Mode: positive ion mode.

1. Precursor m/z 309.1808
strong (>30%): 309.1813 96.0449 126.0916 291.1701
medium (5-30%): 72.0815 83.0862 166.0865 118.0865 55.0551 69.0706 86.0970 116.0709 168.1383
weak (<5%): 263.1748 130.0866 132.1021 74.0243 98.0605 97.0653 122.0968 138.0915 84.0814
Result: Composition C16H25N2O4+; not identified further. RT 2.9 min.
Peak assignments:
309.1813 C16H25N2O4+ precursor
291.1701 C16H23N2O3+ (loss of H2O)
168.1383 C10H18NO+ (loss of C6H7NO3)
166.0865 C9H12NO2+ (loss of C7H13NO2)
132.1021 C6H14NO2+ (loss of C10H11NO2)
130.0866 C6H12NO2+ (loss of C10H13NO2)
126.0916 C7H12NO+ (loss of C9H13NO3)
118.0865 C5H12NO2+ (loss of C11H13NO2)
116.0709 C5H10NO2+ (loss of C11H15NO2)
98.0605 C5H8NO+
96.0449 C5H6NO+
86.0970 C5H12N+
83.0862 C6H11+
74.0243 C2H4NO2+
72.0815 C4H10N+
69.0706 C5H9+
55.0551 C4H7+

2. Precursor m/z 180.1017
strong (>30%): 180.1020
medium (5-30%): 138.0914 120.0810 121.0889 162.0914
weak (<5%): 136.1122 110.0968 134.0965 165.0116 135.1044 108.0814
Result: Composition C10H14NO2+; not identified further. RT 3.3 min.
Peak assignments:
180.1020 C10H14NO2+ precursor
162.0914 C10H12NO+ (loss of H2O)
138.0914 C8H12NO+ (loss of C2H2O)
136.1122 C9H14N+ (loss of CO2)
134.0965 C9H12N+ (loss of CH2O2)
121.0889 C8H11N+•
120.0810 C8H10N+ (loss of C2H4O2)
110.0968 C7H12N+ (loss of C3H2O2)

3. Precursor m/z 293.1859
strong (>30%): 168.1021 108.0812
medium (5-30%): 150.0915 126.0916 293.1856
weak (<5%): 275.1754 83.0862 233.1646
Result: Composition C16H25N2O3+; not identified further. RT 3.5 min.
Peak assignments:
293.1856 C16H25N2O3+ precursor
275.1754 C16H23N2O2+ (loss of H2O)
168.1021 C9H14NO2+ (loss of C7H11NO)
150.0915 C9H12NO+ (loss of C7H13NO2)
126.0916 C7H12NO+ (loss of C9H13NO2)
108.0812 C7H10N+ (loss of C9H15NO3)

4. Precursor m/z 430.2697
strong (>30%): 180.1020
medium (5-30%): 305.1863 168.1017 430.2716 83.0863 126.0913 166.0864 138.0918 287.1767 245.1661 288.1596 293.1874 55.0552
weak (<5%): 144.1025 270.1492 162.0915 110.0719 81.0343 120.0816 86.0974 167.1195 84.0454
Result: Composition C24H36N3O4+; not identified further. RT 3.7 min.
Peak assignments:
430.2716 C24H36N3O4+ precursor
305.1863 C17H25N2O3+ (loss of C7H11NO)
293.1874 C16H25N2O3+ (loss of C8H11NO)
288.1596 C17H22NO3+ (loss of C7H14N2O)
287.1767 C17H23N2O2+ (loss of C7H13NO2)
270.1492 C17H20NO2+ (loss of C7H16N2O2)
245.1661 C15H21N2O+ (loss of C9H15NO3)
180.1020 C10H14NO2+
168.1017 C9H14NO2+
166.0864 C9H12NO2+
144.1025 C7H14NO2+
138.0918 C8H12NO+
126.0913 C7H12NO+
83.0863 C6H11+
55.0552 C4H7+

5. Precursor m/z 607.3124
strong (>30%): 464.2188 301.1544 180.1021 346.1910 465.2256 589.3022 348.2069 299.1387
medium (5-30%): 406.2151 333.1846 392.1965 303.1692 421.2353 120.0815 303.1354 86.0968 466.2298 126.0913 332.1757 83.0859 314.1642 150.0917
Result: Likely formula C33H42N4O7 ([M+H]+, ion C33H43N4O7+). Class: Tetrapyrroles and derivatives. RT 3.8 min.
Peak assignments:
589.3022 C33H41N4O6+ (loss of H2O)
465.2256 C26H31N3O5+•
464.2188 C26H30N3O5+ (loss of C7H13NO2)
421.2353 C22H33N2O6+ (loss of C11H10N2O)
392.1965 C23H26N3O3+
348.2069 C22H26N3O+
346.1910 C22H24N3O+
332.1757 C21H22N3O+
303.1354 C16H19N2O4+
301.1544 C17H21N2O3+
299.1387 C17H19N2O3+
180.1021 C10H14NO2+
150.0917 C9H12NO+
126.0913 C7H12NO+
120.0815 C8H10N+
86.0968 C5H12N+
83.0859 C6H11+

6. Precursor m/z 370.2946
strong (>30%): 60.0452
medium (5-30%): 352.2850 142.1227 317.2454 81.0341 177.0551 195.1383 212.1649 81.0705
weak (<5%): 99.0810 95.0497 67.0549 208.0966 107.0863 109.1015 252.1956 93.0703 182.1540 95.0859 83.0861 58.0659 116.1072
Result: Composition C21H40NO4+; not identified further. RT 3.9 min.
Peak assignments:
352.2850 C21H38NO3+ (loss of H2O)
212.1649 C12H22NO2+ (loss of C9H18O2)
195.1383 C12H19O2+ (loss of C9H21NO2)
142.1227 C8H16NO+
99.0810 C6H11O+
95.0497 C6H7O+
81.0705 C6H9+
81.0341 C5H5O+
67.0549 C5H7+
60.0452 C2H6NO+

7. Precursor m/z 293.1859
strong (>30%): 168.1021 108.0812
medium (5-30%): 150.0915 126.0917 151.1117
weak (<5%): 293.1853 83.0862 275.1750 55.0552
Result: Composition C16H25N2O3+; not identified further. RT 4.0 min.
Peak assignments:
293.1853 C16H25N2O3+ precursor
275.1750 C16H23N2O2+ (loss of H2O)
168.1021 C9H14NO2+ (loss of C7H11NO)
151.1117 C10H15O+ (loss of C6H10N2O2)
150.0915 C9H12NO+ (loss of C7H13NO2)
126.0917 C7H12NO+ (loss of C9H13NO2)
108.0812 C7H10N+ (loss of C9H15NO3)
83.0862 C6H11+

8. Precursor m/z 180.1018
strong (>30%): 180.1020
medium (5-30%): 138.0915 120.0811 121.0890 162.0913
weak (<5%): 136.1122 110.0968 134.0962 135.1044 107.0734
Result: Composition C10H14NO2+; not identified further. RT 4.2 min.
Peak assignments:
180.1020 C10H14NO2+ precursor
162.0913 C10H12NO+ (loss of H2O)
138.0915 C8H12NO+ (loss of C2H2O)
136.1122 C9H14N+ (loss of CO2)
134.0962 C9H12N+ (loss of CH2O2)
121.0890 C8H11N+•
120.0811 C8H10N+ (loss of C2H4O2)
110.0968 C7H12N+ (loss of C3H2O2)

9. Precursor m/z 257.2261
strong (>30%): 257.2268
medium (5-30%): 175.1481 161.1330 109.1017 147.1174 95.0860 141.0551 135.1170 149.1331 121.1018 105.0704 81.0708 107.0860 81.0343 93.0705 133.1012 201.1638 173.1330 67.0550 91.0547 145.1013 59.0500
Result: Composition C19H29+; not identified further. RT 4.2 min.
Peak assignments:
257.2268 C19H29+ precursor
201.1638 C15H21+ (loss of C4H8)
175.1481 C13H19+ (loss of C6H10)
173.1330 C13H17+ (loss of C6H12)
161.1330 C12H17+ (loss of C7H12)
149.1331 C11H17+ (loss of C8H12)
147.1174 C11H15+ (loss of C8H14)
145.1013 C11H13+ (loss of C8H16)
135.1170 C10H15+ (loss of C9H14)
133.1012 C10H13+ (loss of C9H16)
121.1018 C9H13+ (loss of C10H16)
109.1017 C8H13+ (loss of C11H16)
107.0860 C8H11+ (loss of C11H18)
105.0704 C8H9+ (loss of C11H20)
95.0860 C7H11+ (loss of C12H18)
93.0705 C7H9+ (loss of C12H20)
91.0547 C7H7+ (loss of C12H22)
81.0708 C6H9+ (loss of C13H20)
67.0550 C5H7+ (loss of C14H22)
Ranked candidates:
Androstane-3,17-diol, CC12CCC3C(CCC4CC(O)CCC43C)C1CCC2O as [M+H-2H2O]+, p=0.16
CC12CCCC1C1CC=C3CC(O)CCC3(C)C1CC2 as [M+H-H2O]+, p=0.09
CC12CCCC=C1CCC1C2CCC2(C)C(O)CCC12 as [M+H-H2O]+, p=0.09
other, p=0.66

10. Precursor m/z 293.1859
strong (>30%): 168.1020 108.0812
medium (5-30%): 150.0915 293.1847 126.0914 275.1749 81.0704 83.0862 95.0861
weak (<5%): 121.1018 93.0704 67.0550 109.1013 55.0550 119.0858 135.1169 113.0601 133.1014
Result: Composition C16H25N2O3+; not identified further. RT 4.3 min.
Peak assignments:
293.1847 C16H25N2O3+ precursor
275.1749 C16H23N2O2+ (loss of H2O)
168.1020 C9H14NO2+ (loss of C7H11NO)
150.0915 C9H12NO+ (loss of C7H13NO2)
126.0914 C7H12NO+ (loss of C9H13NO2)
108.0812 C7H10N+ (loss of C9H15NO3)
95.0861 C7H11+ (loss of C9H14N2O3)
83.0862 C6H11+
81.0704 C6H9+

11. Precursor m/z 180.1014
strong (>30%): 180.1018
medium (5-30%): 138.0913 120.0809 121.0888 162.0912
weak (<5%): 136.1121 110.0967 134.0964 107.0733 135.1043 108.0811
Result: Composition C10H14NO2+; not identified further. RT 4.4 min.
Peak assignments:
180.1018 C10H14NO2+ precursor
162.0912 C10H12NO+ (loss of H2O)
138.0913 C8H12NO+ (loss of C2H2O)
136.1121 C9H14N+ (loss of CO2)
134.0964 C9H12N+ (loss of CH2O2)
121.0888 C8H11N+•
120.0809 C8H10N+ (loss of C2H4O2)
110.0967 C7H12N+ (loss of C3H2O2)
108.0811 C7H10N+ (loss of C3H4O2)

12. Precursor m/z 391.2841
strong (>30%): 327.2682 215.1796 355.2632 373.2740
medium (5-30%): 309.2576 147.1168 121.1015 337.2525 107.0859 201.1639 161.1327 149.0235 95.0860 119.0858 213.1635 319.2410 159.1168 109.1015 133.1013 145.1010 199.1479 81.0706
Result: 12-Ketolithocholic acid, C24H38O4, [M+H]+, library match (level 2). SMILES O=C1CC2C(CCC3CC(O)CCC32C)C2CCC(C(C)CCC(=O)O)C12C. RT 4.4 min.
Peak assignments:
373.2740 C24H37O3+ (loss of H2O)
355.2632 C24H35O2+ (loss of 2 H2O)
337.2525 C24H33O+ (loss of 3 H2O)
327.2682 C23H35O+ (loss of CH2O2 + H2O)
309.2576 C23H33+ (loss of CH6O4)
215.1796 C16H23+ (loss of C8H16O4)
213.1635 C16H21+ (loss of C8H18O4)
201.1639 C15H21+ (loss of C9H18O4)
199.1479 C15H19+ (loss of C9H20O4)
161.1327 C12H17+
159.1168 C12H15+
147.1168 C11H15+
145.1010 C11H13+
133.1013 C10H13+
121.1015 C9H13+
119.0858 C9H11+
109.1015 C8H13+
107.0859 C8H11+
95.0860 C7H11+

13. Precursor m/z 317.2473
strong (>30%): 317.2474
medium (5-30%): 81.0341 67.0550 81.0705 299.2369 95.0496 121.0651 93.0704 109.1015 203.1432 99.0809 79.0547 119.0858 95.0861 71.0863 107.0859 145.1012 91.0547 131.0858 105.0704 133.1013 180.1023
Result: Composition C21H33O2+; not identified further. RT 4.4 min.
Peak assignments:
317.2474 C21H33O2+ precursor
299.2369 C21H31O+ (loss of H2O)
203.1432 C14H19O+ (loss of C7H14O)
145.1012 C11H13+ (loss of C10H20O2)
133.1013 C10H13+ (loss of C11H20O2)
131.0858 C10H11+ (loss of C11H22O2)
121.0651 C8H9O+ (loss of C13H24O)
119.0858 C9H11+ (loss of C12H22O2)
109.1015 C8H13+
107.0859 C8H11+
105.0704 C8H9+
99.0809 C6H11O+
95.0861 C7H11+
95.0496 C6H7O+
93.0704 C7H9+
91.0547 C7H7+
81.0705 C6H9+
81.0341 C5H5O+
79.0547 C6H7+
71.0863 C5H11+
67.0550 C5H7+

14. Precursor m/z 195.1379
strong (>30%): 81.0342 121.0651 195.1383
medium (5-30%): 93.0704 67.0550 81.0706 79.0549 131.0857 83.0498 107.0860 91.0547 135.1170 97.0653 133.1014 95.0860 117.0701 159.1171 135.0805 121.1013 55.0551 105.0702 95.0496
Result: Composition C12H19O2+; not identified further. RT 4.5 min.
Peak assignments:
195.1383 C12H19O2+ precursor
159.1171 C12H15+ (loss of 2 H2O)
135.1170 C10H15+ (loss of C2H4O2)
135.0805 C9H11O+ (loss of C3H8O)
133.1014 C10H13+ (loss of C2H6O2)
131.0857 C10H11+ (loss of C2H8O2)
121.1013 C9H13+ (loss of C3H6O2)
121.0651 C8H9O+ (loss of C4H10O)
117.0701 C9H9+ (loss of C3H10O2)
107.0860 C8H11+ (loss of C4H8O2)
105.0702 C8H9+ (loss of C4H10O2)
97.0653 C6H9O+ (loss of C6H10O)
95.0860 C7H11+ (loss of C5H8O2)
95.0496 C6H7O+ (loss of C6H12O)
93.0704 C7H9+ (loss of C5H10O2)
91.0547 C7H7+ (loss of C5H12O2)
83.0498 C5H7O+ (loss of C7H12O)
81.0706 C6H9+ (loss of C6H10O2)
81.0342 C5H5O+ (loss of C7H14O)
79.0549 C6H7+ (loss of C6H12O2)
67.0550 C5H7+ (loss of C7H12O2)
55.0551 C4H7+ (loss of C8H12O2)

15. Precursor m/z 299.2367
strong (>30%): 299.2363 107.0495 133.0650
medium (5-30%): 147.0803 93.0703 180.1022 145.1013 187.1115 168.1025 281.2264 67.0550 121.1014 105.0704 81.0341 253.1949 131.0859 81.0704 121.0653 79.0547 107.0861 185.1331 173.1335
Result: Composition C21H31O+; not identified further. RT 4.5 min.
Peak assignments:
299.2363 C21H31O+ precursor
281.2264 C21H29+ (loss of H2O)
253.1949 C19H25+ (loss of C2H6O)
187.1115 C13H15O+ (loss of C8H16)
185.1331 C14H17+ (loss of C7H14O)
173.1335 C13H17+ (loss of C8H14O)
147.0803 C10H11O+ (loss of C11H20)
145.1013 C11H13+ (loss of C10H18O)
133.0650 C9H9O+ (loss of C12H22)
131.0859 C10H11+ (loss of C11H20O)
121.1014 C9H13+ (loss of C12H18O)
121.0653 C8H9O+ (loss of C13H22)
107.0861 C8H11+ (loss of C13H20O)
107.0495 C7H7O+ (loss of C14H24)
105.0704 C8H9+ (loss of C13H22O)
93.0703 C7H9+
81.0704 C6H9+
81.0341 C5H5O+
79.0547 C6H7+
67.0550 C5H7+

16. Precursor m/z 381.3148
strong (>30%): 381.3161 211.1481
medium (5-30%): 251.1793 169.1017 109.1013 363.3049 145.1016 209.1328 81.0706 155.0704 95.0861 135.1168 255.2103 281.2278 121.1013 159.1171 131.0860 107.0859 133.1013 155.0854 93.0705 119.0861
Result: Composition C27H41O+; not identified further. Possibly formed in the source. RT 4.6 min.
Peak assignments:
381.3161 C27H41O+ precursor
363.3049 C27H39+ (loss of H2O)
281.2278 C21H29+ (loss of C6H12O)
255.2103 C19H27+ (loss of C8H14O)
251.1793 C19H23+ (loss of C8H18O)
211.1481 C16H19+ (loss of C11H22O)
209.1328 C16H17+ (loss of C11H24O)
169.1017 C13H13+
159.1171 C12H15+
155.0854 C12H11+
145.1016 C11H13+
135.1168 C10H15+
133.1013 C10H13+
131.0860 C10H11+
121.1013 C9H13+
119.0861 C9H11+
109.1013 C8H13+
107.0859 C8H11+
95.0861 C7H11+
93.0705 C7H9+
81.0706 C6H9+

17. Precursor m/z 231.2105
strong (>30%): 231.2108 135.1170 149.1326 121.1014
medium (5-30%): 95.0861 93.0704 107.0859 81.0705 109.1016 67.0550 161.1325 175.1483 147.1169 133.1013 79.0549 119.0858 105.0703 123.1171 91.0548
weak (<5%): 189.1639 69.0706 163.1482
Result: Composition C17H27+; not identified further. RT 4.7 min.
Peak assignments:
231.2108 C17H27+ precursor
189.1639 C14H21+ (loss of C3H6)
175.1483 C13H19+ (loss of C4H8)
163.1482 C12H19+ (loss of C5H8)
161.1325 C12H17+ (loss of C5H10)
149.1326 C11H17+ (loss of C6H10)
147.1169 C11H15+ (loss of C6H12)
135.1170 C10H15+ (loss of C7H12)
133.1013 C10H13+ (loss of C7H14)
123.1171 C9H15+ (loss of C8H12)
121.1014 C9H13+ (loss of C8H14)
119.0858 C9H11+ (loss of C8H16)
109.1016 C8H13+ (loss of C9H14)
107.0859 C8H11+ (loss of C9H16)
105.0703 C8H9+ (loss of C9H18)
95.0861 C7H11+ (loss of C10H16)
93.0704 C7H9+ (loss of C10H18)
91.0548 C7H7+ (loss of C10H20)
81.0705 C6H9+ (loss of C11H18)
79.0549 C6H7+ (loss of C11H20)
69.0706 C5H9+ (loss of C12H18)
67.0550 C5H7+ (loss of C12H20)

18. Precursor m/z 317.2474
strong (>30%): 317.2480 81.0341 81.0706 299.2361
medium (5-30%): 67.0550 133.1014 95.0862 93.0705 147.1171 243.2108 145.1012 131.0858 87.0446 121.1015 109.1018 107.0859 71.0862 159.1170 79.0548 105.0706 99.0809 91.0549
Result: Composition C21H33O2+; not identified further. RT 4.7 min.
Peak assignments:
317.2480 C21H33O2+ precursor
243.2108 C18H27+ (loss of C3H6O2)
159.1170 C12H15+ (loss of C9H18O2)
147.1171 C11H15+ (loss of C10H18O2)
145.1012 C11H13+ (loss of C10H20O2)
133.1014 C10H13+ (loss of C11H20O2)
131.0858 C10H11+ (loss of C11H22O2)
121.1015 C9H13+ (loss of C12H20O2)
109.1018 C8H13+
107.0859 C8H11+
105.0706 C8H9+
99.0809 C6H11O+
95.0862 C7H11+
93.0705 C7H9+
91.0549 C7H7+
87.0446 C4H7O2+
81.0706 C6H9+
81.0341 C5H5O+
79.0548 C6H7+
71.0862 C5H11+
67.0550 C5H7+

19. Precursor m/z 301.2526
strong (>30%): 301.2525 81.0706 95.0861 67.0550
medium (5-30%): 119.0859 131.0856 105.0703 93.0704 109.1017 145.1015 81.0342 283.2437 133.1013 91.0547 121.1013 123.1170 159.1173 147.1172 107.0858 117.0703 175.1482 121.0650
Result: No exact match. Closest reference: FA 20:4;O ([M+H-H2O]+ 303.2319), shifted by -1.9793 (+CH2 -O). Ion formula C21H33O+. The scaffold is a hypothesis. RT 4.8 min.
Peak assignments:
301.2525 C21H33O+ precursor
283.2437 C21H31+ (loss of H2O)
175.1482 C13H19+ (loss of C8H14O)
159.1173 C12H15+ (loss of C9H18O)
147.1172 C11H15+ (loss of C10H18O)
145.1015 C11H13+ (loss of C10H20O)
133.1013 C10H13+ (loss of C11H20O)
131.0856 C10H11+ (loss of C11H22O)
123.1170 C9H15+ (loss of C12H18O)
121.1013 C9H13+ (loss of C12H20O)
119.0859 C9H11+ (loss of C12H22O)
117.0703 C9H9+ (loss of C12H24O)
109.1017 C8H13+ (loss of C13H20O)
107.0858 C8H11+ (loss of C13H22O)
105.0703 C8H9+ (loss of C13H24O)
95.0861 C7H11+
93.0704 C7H9+
91.0547 C7H7+
81.0706 C6H9+
67.0550 C5H7+

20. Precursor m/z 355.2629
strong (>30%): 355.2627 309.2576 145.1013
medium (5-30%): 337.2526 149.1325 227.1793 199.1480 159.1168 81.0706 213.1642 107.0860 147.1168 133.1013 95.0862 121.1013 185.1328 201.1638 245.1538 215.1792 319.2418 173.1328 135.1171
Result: Level 2: 12-Ketolithocholic acid | C24H38O4 | [M+H-2H2O]+ | C12(C)C(=O)CC3C(CCC4CC(O)CCC43C)C1CCC2C(C)CCC(=O)O The spectrum does not separate it from CC(C=CC(=O)O)C1CCC2C3CCC4CC(O)CCC4(C)C3CC(O)C12C. RT 4.8 min.
Peak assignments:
355.2627 C24H35O2+ precursor
337.2526 C24H33O+ (loss of H2O)
319.2418 C24H31+ (loss of 2 H2O)
309.2576 C23H33+ (loss of CH2O2)
245.1538 C16H21O2+ (loss of C8H14)
227.1793 C17H23+ (loss of C7H12O2)
215.1792 C16H23+ (loss of C8H12O2)
213.1642 C16H21+ (loss of C8H14O2)
201.1638 C15H21+ (loss of C9H14O2)
199.1480 C15H19+ (loss of C9H16O2)
185.1328 C14H17+ (loss of C10H18O2)
173.1328 C13H17+ (loss of C11H18O2)
159.1168 C12H15+ (loss of C12H20O2)
149.1325 C11H17+
147.1168 C11H15+
145.1013 C11H13+
135.1171 C10H15+
133.1013 C10H13+
121.1013 C9H13+
107.0860 C8H11+
95.0862 C7H11+

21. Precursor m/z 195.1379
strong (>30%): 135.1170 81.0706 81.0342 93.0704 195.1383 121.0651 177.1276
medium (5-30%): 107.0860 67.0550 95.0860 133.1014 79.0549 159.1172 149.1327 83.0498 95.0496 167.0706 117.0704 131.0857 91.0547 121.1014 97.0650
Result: Composition C12H19O2+; not identified further. RT 4.8 min.
Peak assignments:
195.1383 C12H19O2+ precursor
177.1276 C12H17O+ (loss of H2O)
159.1172 C12H15+ (loss of 2 H2O)
149.1327 C11H17+ (loss of CH2O2)
135.1170 C10H15+ (loss of C2H4O2)
133.1014 C10H13+ (loss of C2H6O2)
131.0857 C10H11+ (loss of C2H8O2)
121.1014 C9H13+ (loss of C3H6O2)
121.0651 C8H9O+ (loss of C4H10O)
117.0704 C9H9+ (loss of C3H10O2)
107.0860 C8H11+ (loss of C4H8O2)
97.0650 C6H9O+ (loss of C6H10O)
95.0860 C7H11+ (loss of C5H8O2)
95.0496 C6H7O+ (loss of C6H12O)
93.0704 C7H9+ (loss of C5H10O2)
91.0547 C7H7+ (loss of C5H12O2)
83.0498 C5H7O+ (loss of C7H12O)
81.0706 C6H9+ (loss of C6H10O2)
81.0342 C5H5O+ (loss of C7H14O)
79.0549 C6H7+ (loss of C6H12O2)
67.0550 C5H7+ (loss of C7H12O2)

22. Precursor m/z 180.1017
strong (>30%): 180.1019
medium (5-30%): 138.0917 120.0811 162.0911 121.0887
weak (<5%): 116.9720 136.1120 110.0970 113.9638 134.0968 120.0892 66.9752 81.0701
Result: Composition C10H14NO2+; not identified further. RT 4.8 min.
Peak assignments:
180.1019 C10H14NO2+ precursor
162.0911 C10H12NO+ (loss of H2O)
138.0917 C8H12NO+ (loss of C2H2O)
136.1120 C9H14N+ (loss of CO2)
134.0968 C9H12N+ (loss of CH2O2)
121.0887 C8H11N+•
120.0811 C8H10N+ (loss of C2H4O2)
110.0970 C7H12N+ (loss of C3H2O2)
81.0701 C6H9+ (loss of C4H5NO2)

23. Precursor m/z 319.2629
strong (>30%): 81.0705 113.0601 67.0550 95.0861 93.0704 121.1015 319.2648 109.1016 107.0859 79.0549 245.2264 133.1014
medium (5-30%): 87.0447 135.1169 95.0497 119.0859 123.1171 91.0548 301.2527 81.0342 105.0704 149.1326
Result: Composition C21H35O2+; not identified further. RT 5.0 min.
Peak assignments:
319.2648 C21H35O2+ precursor
301.2527 C21H33O+ (loss of H2O)
245.2264 C18H29+ (loss of C3H6O2)
149.1326 C11H17+ (loss of C10H18O2)
135.1169 C10H15+ (loss of C11H20O2)
133.1014 C10H13+ (loss of C11H22O2)
123.1171 C9H15+ (loss of C12H20O2)
121.1015 C9H13+ (loss of C12H22O2)
119.0859 C9H11+
113.0601 C6H9O2+
109.1016 C8H13+
107.0859 C8H11+
105.0704 C8H9+
95.0861 C7H11+
95.0497 C6H7O+
93.0704 C7H9+
91.0548 C7H7+
87.0447 C4H7O2+
81.0705 C6H9+
81.0342 C5H5O+
79.0549 C6H7+
67.0550 C5H7+

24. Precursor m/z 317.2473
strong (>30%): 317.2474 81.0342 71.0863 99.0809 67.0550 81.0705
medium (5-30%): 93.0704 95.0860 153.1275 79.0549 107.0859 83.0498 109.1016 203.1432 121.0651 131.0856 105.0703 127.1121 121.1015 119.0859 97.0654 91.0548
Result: Composition C21H33O2+; not identified further. RT 5.0 min.
Peak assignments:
317.2474 C21H33O2+ precursor
203.1432 C14H19O+ (loss of C7H14O)
153.1275 C10H17O+ (loss of C11H16O)
131.0856 C10H11+ (loss of C11H22O2)
127.1121 C8H15O+ (loss of C13H18O)
121.1015 C9H13+ (loss of C12H20O2)
121.0651 C8H9O+ (loss of C13H24O)
119.0859 C9H11+ (loss of C12H22O2)
109.1016 C8H13+
107.0859 C8H11+
105.0703 C8H9+
99.0809 C6H11O+
97.0654 C6H9O+
95.0860 C7H11+
93.0704 C7H9+
91.0548 C7H7+
83.0498 C5H7O+
81.0705 C6H9+
81.0342 C5H5O+
79.0549 C6H7+
71.0863 C5H11+
67.0550 C5H7+
Ranked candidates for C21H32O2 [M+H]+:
CCCCCC(=O)C=CC=CCCCCCCCc1ccco1 (in silico), p=0.11
other, p=0.89

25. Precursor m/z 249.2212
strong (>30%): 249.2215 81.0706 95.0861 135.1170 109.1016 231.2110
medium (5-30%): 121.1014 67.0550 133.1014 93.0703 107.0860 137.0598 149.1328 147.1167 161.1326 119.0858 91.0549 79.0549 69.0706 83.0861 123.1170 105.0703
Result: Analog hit: FA 18:2 | [M+H-H2O]+ | delta -14.0157 | -CH2. That gives C17H29O+. Treat the relationship as a lead only. RT 5.0 min.
Peak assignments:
249.2215 C17H29O+ precursor
231.2110 C17H27+ (loss of H2O)
161.1326 C12H17+ (loss of C5H12O)
149.1328 C11H17+ (loss of C6H12O)
147.1167 C11H15+ (loss of C6H14O)
135.1170 C10H15+ (loss of C7H14O)
133.1014 C10H13+ (loss of C7H16O)
123.1170 C9H15+ (loss of C8H14O)
121.1014 C9H13+ (loss of C8H16O)
119.0858 C9H11+ (loss of C8H18O)
109.1016 C8H13+ (loss of C9H16O)
107.0860 C8H11+ (loss of C9H18O)
105.0703 C8H9+ (loss of C9H20O)
95.0861 C7H11+ (loss of C10H18O)
93.0703 C7H9+ (loss of C10H20O)
91.0549 C7H7+ (loss of C10H22O)
83.0861 C6H11+ (loss of C11H18O)
81.0706 C6H9+ (loss of C11H20O)
79.0549 C6H7+ (loss of C11H22O)
69.0706 C5H9+ (loss of C12H20O)
67.0550 C5H7+ (loss of C12H22O)

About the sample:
Species: Homo sapiens
Instrument: Q Exactive
This injection: clinical group: rheumatoid arthritis; treatment: anti-inflammatory diet; material: feces; extract: methanol-water (1:1); method: C18 reverse phase, ESI positive, Q Exactive; time: visit T1
Dataset: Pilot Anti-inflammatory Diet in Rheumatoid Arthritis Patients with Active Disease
